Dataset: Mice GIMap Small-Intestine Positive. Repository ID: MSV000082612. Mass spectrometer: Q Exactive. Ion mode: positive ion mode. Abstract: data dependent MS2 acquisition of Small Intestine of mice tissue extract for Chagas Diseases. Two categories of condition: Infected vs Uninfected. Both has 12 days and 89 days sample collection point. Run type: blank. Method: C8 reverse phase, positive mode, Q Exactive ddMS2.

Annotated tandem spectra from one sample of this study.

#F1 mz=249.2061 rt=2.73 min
57.0702 19 C4H9+
59.0494 100 C3H7O+
72.0808 5
81.0698 4
91.0542 4 C7H7+
95.0855 3
193.1220 7
What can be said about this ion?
C13H29O4+; most likely C13H28O4 as [M+H]+. No structure assigned.
Possible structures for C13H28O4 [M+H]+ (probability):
2-[2-(2-butoxypropoxy)propoxy]propan-1-ol, CCCCOC(C)COC(C)COC(C)CO: 6%
3-[3-(3-butoxypropoxy)propoxy]propan-1-ol, CCCCOCCCOCCCOCCCO: 6%
not listed: 88%

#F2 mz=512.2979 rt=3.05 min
55.0546 5 C4H7+
57.0337 6 C3H5O+
57.0702 31 C4H9+
60.0447 13 C2H6NO+
67.0543 7 C5H7+
69.0700 6 C5H9+
71.0856 17 C5H11+
81.0700 9 C6H9+
83.0855 6 C6H11+
85.1011 8 C6H13+
88.0393 68 C3H6NO2+
95.0857 12 C7H11+
97.1010 6 C7H13+
98.9843 33 H4O4P+
106.0499 24 C3H8NO3+
109.1011 5 C8H13+
155.0104 26 C3H8O5P+
173.0208 6 C3H10O6P+
184.0738 5 C5H15NO4P+
327.2892 100 C20H39O3+
340.2847 7 C20H38NO3+
407.2547 23 C20H40O6P+
Best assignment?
Lipid LPS 17:0 (C23H46NO9P, [M+H]+); chains and positions are not fixed.

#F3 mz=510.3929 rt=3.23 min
57.0337 16 C3H5O+
57.0703 36 C4H9+
62.0603 84 C2H8NO+
67.0543 24 C5H7+
69.0700 13 C5H9+
71.0855 20 C5H11+
75.0441 16 C3H7O2+
81.0701 30 C6H9+
85.1011 14 C6H13+
86.0965 30 C5H12N+
88.0393 50 C3H6NO2+
89.0427 12
95.0854 18 C7H11+
98.9842 55 H4O4P+
104.1070 64 C5H14NO+
124.9997 18 C2H6O4P+
155.0103 26 C3H8O5P+
184.0735 51 C5H15NO4P+
338.2771 53
338.3415 14 C22H44NO+
369.3357 100 C23H45O3+
467.3495 18 C24H52O6P+
Annotation?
Composition C26H57NO6P+; not identified further. Likely class: Glycerophospholipids.

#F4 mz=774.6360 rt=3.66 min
60.0811 6 C3H10N+
71.0731 3
86.0965 31 C5H12N+
98.9842 4
124.9999 22 C2H6O4P+
184.0735 100 C5H15NO4P+
185.0771 4
Annotation?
Level 3: PC O-36:1 | C44H88NO7P | [M+H]+.

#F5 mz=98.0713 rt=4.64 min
54.0342 5 C3H4N+
55.0182 1
55.0546 2
56.0498 10 C3H6N+
57.0450 13 C2H5N2+
57.0531 3
68.0496 1
69.0574 2
70.0290 1
70.0652 10
71.0604 4 C3H7N2+
71.0685 3
79.0542 1
80.0494 1
81.0448 15 C4H5N2+
81.0698 2
98.0713 100 C4H8N3+ precursor
Best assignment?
Composition C4H8N3+; not identified further.

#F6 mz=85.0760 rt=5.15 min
56.0498 4 C3H6N+
57.0450 4 C2H5N2+
57.0532 2
58.0654 14 C3H8N+
68.0497 24 C4H6N+
85.0761 100 C4H9N2+ precursor
Identity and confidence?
Composition C4H9N2+; not identified further. May be an in-source fragment.

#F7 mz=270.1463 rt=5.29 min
54.0342 9 C3H4N+
57.0702 9 C4H9+
67.0543 9 C5H7+
69.0699 9 C5H9+
70.0652 12 C4H8N+
81.0447 13 C4H5N2+
95.0603 20 C5H7N2+
95.0858 11 C7H11+
107.0606 9 C6H7N2+
108.0557 9 C5H6N3+
110.0714 23 C5H8N3+
134.0713 23 C7H8N3+
147.0669 10 C7H7N4+
149.0821 22 C7H9N4+
151.0976 9 C7H11N4+
161.0824 11 C8H9N4+
187.0982 21 C10H11N4+
188.0928 14 C9H10N5+
190.1082 11 C9H12N5+
228.1248 10 C12H14N5+
229.1197 27 C11H13N6+
270.1460 100 C13H16N7+ precursor
What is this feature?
Composition C13H16N7+; not identified further. This ion alone may not settle the call.
